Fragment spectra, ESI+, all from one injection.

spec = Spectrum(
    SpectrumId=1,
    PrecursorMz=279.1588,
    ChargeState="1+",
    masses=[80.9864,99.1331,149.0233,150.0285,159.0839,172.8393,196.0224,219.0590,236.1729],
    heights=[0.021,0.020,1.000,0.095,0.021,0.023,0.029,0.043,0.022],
    assignment=["","","C8H5O3+","","","","","",""]
)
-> Likely formula C16H22O4 ([M+H]+, ion C16H23O4+). Likely class: Benzene and substituted derivatives. Elutes at 0.3 min.
Candidates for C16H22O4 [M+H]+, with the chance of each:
Dibutyl phthalate, CCCCOC(=O)c1ccccc1C(=O)OCCCC (0.30)
Diisobutyl phthalate, CC(C)COC(=O)c1ccccc1C(=O)OCC(C)C (0.07)
Octyl hydrogen phthalate, CCCCCCCCOC(=O)c1ccccc1C(=O)O (0.05)
not listed (0.58)

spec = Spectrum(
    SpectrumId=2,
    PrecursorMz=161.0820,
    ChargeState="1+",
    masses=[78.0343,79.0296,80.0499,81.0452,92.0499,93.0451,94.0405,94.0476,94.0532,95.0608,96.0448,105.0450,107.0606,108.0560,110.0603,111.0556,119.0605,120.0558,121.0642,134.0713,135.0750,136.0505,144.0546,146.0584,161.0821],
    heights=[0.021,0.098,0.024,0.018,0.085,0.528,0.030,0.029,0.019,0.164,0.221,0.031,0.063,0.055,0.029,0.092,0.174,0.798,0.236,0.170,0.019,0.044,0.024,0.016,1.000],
    assignment=["","C4H3N2+","","","C6H6N+","C5H5N2+","","","","C5H7N2+","","","C6H7N2+","C5H6N3+","","","C7H7N2+","C6H6N3+","C6H7N3+•","C7H8N3+","","","","","precursor"]
)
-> Composition C8H9N4+; not identified further. Elutes at 0.4 min.

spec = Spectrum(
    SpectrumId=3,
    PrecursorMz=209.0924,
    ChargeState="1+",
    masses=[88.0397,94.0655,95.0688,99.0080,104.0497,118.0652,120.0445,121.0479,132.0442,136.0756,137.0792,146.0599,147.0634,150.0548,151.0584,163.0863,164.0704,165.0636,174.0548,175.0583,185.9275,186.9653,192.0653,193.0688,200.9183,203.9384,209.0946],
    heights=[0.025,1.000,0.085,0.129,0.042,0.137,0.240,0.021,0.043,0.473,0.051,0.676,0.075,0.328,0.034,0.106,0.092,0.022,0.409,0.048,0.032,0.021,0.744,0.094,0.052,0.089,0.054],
    assignment=["C3H6NO2+","C6H8N+ (piece *c1ccccc1N)","","C4H3O3+","C7H6N+","C8H8N+","C7H6NO+ (piece *C(=O)c1ccccc1N)","","C8H6NO+","C8H10NO+ (piece *CC(=O)c1ccccc1N)","","C9H8NO+","","C8H8NO2+","","C9H11N2O+","C9H10NO2+","","C10H8NO2+","","","","C10H10NO3+","","","","precursor"]
)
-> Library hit: Kynurenine; C10H12N2O3; [M+H]+; Nc1ccccc1C(=O)CC(N)C(=O)O. Compound class: Organooxygen compounds. Elutes at 0.5 min.

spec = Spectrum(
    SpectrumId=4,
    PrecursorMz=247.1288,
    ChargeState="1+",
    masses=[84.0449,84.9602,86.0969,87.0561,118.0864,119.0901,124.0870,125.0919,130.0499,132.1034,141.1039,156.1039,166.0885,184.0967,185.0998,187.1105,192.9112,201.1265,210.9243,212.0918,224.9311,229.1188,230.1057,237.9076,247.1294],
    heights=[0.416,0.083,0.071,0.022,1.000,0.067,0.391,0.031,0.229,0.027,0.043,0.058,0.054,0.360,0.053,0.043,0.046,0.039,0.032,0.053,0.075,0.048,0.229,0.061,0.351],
    assignment=["C4H6NO+","","C5H12N+","","C5H12NO2+","","","","C5H8NO3+","","","","","C9H14NO3+","","","","","","C10H14NO4+","","C10H17N2O4+","","","precursor"]
)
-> Likely formula C10H18N2O5 ([M+H]+, ion C10H19N2O5+). Likely class: Carboxylic acids and derivatives. Elutes at 0.5 min.
Candidates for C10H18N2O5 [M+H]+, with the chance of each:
gamma-glutamylvaline, CC(C)C(NC(=O)CCC(N)C(=O)O)C(=O)O (0.22)
2-amino-5-[[(1S)-1-carboxybutyl]amino]-5-oxopentanoic acid, CCCC(NC(=O)CCC(N)C(=O)O)C(=O)O (0.15)
not listed (0.63)

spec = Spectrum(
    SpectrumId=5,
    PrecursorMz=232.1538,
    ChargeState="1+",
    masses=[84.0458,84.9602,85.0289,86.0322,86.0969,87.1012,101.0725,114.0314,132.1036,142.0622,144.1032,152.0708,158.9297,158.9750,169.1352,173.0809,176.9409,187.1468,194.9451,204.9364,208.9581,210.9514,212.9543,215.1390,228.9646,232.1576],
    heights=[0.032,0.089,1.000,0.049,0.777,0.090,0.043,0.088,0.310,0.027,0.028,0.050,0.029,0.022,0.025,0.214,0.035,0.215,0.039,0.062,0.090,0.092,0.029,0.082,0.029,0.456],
    assignment=["","","C4H5O2+","","C5H12N+","","","","","","","C8H10NO2+","","","","C8H13O4+","","","","","","","","","",""]
)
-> Fragments are those of a acylcarnitine. Mass fits CAR 4:0, C11H21NO4, as [M+H]+. Elutes at 0.6 min.

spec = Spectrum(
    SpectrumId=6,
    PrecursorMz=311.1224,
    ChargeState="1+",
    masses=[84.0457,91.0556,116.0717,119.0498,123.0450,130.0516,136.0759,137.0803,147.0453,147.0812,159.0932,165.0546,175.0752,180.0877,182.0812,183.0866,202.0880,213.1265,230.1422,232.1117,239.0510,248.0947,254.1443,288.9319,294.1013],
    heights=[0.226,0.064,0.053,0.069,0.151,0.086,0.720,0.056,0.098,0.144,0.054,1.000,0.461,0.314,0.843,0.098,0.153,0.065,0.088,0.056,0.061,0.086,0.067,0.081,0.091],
    assignment=["","","","C8H7O+","C7H7O2+","","C8H10NO+","","C9H7O2+","","","C9H9O3+","","","C9H12NO3+","","","","","","","","","",""]
)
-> C14H18N2O6, [M+H]+: Glutamyltyrosine or an isomer (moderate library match). NC(CCC(=O)NC(Cc1ccc(O)cc1)C(=O)O)C(=O)O. Compound class: Organic acids and derivatives > Carboxylic acids and derivatives. Elutes at 0.6 min.

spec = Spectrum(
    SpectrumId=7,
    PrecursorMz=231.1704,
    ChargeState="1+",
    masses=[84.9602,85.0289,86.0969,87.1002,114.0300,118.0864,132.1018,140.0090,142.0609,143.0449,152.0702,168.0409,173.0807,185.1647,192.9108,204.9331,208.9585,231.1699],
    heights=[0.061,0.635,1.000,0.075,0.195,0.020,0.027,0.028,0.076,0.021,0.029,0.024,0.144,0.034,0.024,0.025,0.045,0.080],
    assignment=["","C4H5O2+","C5H12N+","","","","","","","","","","","","","","","precursor"]
)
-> Likely formula C11H22N2O3 ([M+H]+, ion C11H23N2O3+). Likely class: Carboxylic acids and derivatives. Elutes at 0.7 min.

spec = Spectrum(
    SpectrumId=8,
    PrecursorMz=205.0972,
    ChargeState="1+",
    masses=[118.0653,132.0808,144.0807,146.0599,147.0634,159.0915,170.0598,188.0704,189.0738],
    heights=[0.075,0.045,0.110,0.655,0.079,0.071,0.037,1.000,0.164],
    assignment=["C8H8N+","C9H10N+","C10H10N+","C9H8NO+","","C10H11N2+","C11H8NO+","C11H10NO2+",""]
)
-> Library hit: Tryptophan; C11H12N2O2; [M+H]+; NC(Cc1c[nH]c2ccccc12)C(=O)O. Could also be O=C(O)CNCc1c[nH]c2ccccc12. (Organoheterocyclic compounds > Indoles and derivatives). Elutes at 1.0 min.

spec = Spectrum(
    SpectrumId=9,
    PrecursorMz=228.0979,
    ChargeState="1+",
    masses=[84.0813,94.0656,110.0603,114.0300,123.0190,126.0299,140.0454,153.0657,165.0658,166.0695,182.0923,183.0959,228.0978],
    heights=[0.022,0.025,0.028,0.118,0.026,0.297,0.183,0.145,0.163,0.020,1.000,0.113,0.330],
    assignment=["","","","C3H4N3O2+","","C4H4N3O2+","C5H6N3O2+","C7H9N2O2+","C8H9N2O2+","","C8H12N3O2+","","precursor"]
)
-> Likely formula C9H13N3O4 ([M+H]+, ion C9H14N3O4+). Likely class: Carboxylic acids and derivatives. Elutes at 2.0 min.
Candidates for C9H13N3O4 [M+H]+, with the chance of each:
CC(C)CC(N=C1NC(=O)C(=O)N1)C(=O)O (in silico) (0.14)
not listed (0.86)

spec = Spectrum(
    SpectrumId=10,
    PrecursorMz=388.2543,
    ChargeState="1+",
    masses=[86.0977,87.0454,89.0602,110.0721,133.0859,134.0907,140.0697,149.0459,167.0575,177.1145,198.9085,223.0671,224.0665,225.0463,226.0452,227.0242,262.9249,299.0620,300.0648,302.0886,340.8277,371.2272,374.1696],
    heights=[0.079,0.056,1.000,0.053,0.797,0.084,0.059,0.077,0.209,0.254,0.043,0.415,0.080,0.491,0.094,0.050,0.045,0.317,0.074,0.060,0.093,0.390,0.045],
    assignment=["","","C4H9O2+","","C6H13O3+","","","","C8H9NO3+•","C11H15NO+•","","","","","","","","","","","","C16H35O9+",""]
)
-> Composition C16H38NO9+; not identified further. Likely class: Organooxygen compounds. Elutes at 2.0 min.

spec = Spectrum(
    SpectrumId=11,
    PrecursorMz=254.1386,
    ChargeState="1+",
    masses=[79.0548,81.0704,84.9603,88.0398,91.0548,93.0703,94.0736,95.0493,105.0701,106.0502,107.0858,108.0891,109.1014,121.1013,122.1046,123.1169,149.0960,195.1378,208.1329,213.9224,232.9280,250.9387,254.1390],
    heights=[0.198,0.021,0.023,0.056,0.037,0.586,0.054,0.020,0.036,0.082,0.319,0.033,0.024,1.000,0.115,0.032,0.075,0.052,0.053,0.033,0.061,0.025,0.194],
    assignment=["C6H7+","","","C3H6NO2+","","C7H9+","","","","C3H8NO3+","C8H11+","","","","","","C10H13O+","C12H19O2+","C12H18NO2+","","","","precursor"]
)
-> Composition C13H20NO4+; not identified further. Elutes at 2.0 min.

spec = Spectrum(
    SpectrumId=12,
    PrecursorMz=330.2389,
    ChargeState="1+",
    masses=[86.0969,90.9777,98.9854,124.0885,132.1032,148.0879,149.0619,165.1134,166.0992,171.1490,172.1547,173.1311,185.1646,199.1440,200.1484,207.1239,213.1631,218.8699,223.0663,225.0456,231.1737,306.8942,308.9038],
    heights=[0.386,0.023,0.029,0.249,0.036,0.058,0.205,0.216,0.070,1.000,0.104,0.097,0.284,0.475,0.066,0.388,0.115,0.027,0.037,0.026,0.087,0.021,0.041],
    assignment=["C5H12N+","","","","","C8H10N3+","","C7H17O4+","","C9H19N2O+","","","C10H21N2O+","C10H19N2O2+","","","","","","","","",""]
)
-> Likely formula C16H31N3O4 ([M+H]+, ion C16H32N3O4+). Elutes at 2.1 min.
Candidates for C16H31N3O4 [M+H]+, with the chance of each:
Val-Val-Ile, CCC(C)C(NC(=O)C(NC(=O)C(N)C(C)C)C(C)C)C(=O)O (0.06)
Val-Val-Leu, CC(C)CC(NC(=O)C(NC(=O)C(N)C(C)C)C(C)C)C(=O)O (0.04)
not listed (0.90)

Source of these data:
Organism listed for the study: Homo sapiens
Mass spectrometer: Q Exactive
Preparation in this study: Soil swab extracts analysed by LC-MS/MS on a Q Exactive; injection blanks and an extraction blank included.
Health: pre rupture
Time: 4 days since placement
Setting: pine forest
Material: soil beneath corpse left hip
Treatment: corpse decomposition
Data set: Soil from Forensics Body Decomposition Project
Tags: Corpse, Swab, Decomposition
MassIVE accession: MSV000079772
